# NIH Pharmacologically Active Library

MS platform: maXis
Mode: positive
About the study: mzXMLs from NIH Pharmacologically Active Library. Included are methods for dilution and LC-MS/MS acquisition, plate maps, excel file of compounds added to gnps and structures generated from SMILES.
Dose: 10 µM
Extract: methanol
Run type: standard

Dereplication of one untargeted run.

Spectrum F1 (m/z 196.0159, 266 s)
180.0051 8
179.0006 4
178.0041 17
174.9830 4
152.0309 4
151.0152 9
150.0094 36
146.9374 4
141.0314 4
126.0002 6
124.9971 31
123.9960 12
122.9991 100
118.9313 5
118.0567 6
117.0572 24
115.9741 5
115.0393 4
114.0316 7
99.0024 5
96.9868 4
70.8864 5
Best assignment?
C9H7ClNO2+; most likely C9H6ClNO2 as [M+H]+. No structure assigned.
Structure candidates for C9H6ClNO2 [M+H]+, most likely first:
  5-Chloroindole-2-carboxylic acid, O=C(O)c1cc2cc(Cl)ccc2[nH]1 (0.45)
  4-chloro-1H-indole-2-carboxylic acid, O=C(O)c1cc2c(Cl)cccc2[nH]1 (0.10)
  7-chloro-1H-indole-2-carboxylic acid, O=C(O)c1cc2cccc(Cl)c2[nH]1 (0.10)
  6-chloro-1H-indole-2-carboxylic acid, O=C(O)c1cc2ccc(Cl)cc2[nH]1 (0.05)
  not listed (0.30)

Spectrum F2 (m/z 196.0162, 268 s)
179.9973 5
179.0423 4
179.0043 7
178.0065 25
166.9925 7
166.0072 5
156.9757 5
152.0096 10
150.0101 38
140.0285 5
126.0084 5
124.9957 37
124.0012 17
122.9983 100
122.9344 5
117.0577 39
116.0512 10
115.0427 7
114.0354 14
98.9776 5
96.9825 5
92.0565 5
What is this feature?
C9H7ClNO2+; most likely C9H6ClNO2 as [M+H]+. No structure assigned.
Structure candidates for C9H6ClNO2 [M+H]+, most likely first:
  5-Chloroindole-2-carboxylic acid, O=C(O)c1cc2cc(Cl)ccc2[nH]1 (0.45)
  4-chloro-1H-indole-2-carboxylic acid, O=C(O)c1cc2c(Cl)cccc2[nH]1 (0.10)
  7-chloro-1H-indole-2-carboxylic acid, O=C(O)c1cc2cccc(Cl)c2[nH]1 (0.10)
  6-chloro-1H-indole-2-carboxylic acid, O=C(O)c1cc2ccc(Cl)cc2[nH]1 (0.05)
  not listed (0.30)

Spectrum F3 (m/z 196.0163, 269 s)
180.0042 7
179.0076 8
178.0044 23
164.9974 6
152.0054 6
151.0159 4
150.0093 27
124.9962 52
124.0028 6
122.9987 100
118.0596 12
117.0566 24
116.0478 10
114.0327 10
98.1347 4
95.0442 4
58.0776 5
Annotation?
C9H7ClNO2+; most likely C9H6ClNO2 as [M+H]+. No structure assigned.
Structure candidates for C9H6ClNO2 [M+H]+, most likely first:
  5-Chloroindole-2-carboxylic acid, O=C(O)c1cc2cc(Cl)ccc2[nH]1 (0.46)
  4-chloro-1H-indole-2-carboxylic acid, O=C(O)c1cc2c(Cl)cccc2[nH]1 (0.10)
  7-chloro-1H-indole-2-carboxylic acid, O=C(O)c1cc2cccc(Cl)c2[nH]1 (0.10)
  6-chloro-1H-indole-2-carboxylic acid, O=C(O)c1cc2ccc(Cl)cc2[nH]1 (0.05)
  not listed (0.29)

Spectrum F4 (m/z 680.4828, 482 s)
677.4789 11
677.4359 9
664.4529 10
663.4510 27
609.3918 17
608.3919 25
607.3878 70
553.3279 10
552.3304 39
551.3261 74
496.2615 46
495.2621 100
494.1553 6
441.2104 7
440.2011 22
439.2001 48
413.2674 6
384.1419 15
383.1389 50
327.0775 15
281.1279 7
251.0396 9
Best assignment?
Ion formula C42H67NO4P+; adduct and structure open. Likely class: Organic phosphoric acids and derivatives.

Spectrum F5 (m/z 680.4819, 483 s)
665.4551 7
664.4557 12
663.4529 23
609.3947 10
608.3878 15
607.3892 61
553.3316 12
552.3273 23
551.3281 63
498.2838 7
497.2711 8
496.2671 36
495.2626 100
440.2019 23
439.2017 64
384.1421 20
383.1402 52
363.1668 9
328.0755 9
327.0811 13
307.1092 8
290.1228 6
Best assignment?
Ion formula C42H67NO4P+; adduct and structure open.

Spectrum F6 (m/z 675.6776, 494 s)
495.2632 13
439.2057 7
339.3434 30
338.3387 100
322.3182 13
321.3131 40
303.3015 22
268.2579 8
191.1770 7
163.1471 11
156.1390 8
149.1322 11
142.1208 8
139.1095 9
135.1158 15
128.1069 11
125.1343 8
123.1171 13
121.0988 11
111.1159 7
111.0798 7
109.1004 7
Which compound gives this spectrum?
Ion formula C44H87N2O2+; adduct and structure open.

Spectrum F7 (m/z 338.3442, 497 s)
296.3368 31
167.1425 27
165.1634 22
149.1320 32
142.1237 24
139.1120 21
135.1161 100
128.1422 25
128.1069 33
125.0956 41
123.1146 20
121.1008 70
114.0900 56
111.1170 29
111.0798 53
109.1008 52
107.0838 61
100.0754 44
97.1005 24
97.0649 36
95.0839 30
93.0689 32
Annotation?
C22H44NO+; most likely C22H43NO as [M+H]+. No structure assigned. Likely class: Fatty Acyls.

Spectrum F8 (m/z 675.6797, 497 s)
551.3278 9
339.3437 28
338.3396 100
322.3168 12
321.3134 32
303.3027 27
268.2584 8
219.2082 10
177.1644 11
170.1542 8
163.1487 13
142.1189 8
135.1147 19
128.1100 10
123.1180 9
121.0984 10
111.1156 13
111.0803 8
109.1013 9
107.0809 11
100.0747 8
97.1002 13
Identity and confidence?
Ion formula C44H87N2O2+; adduct and structure open.
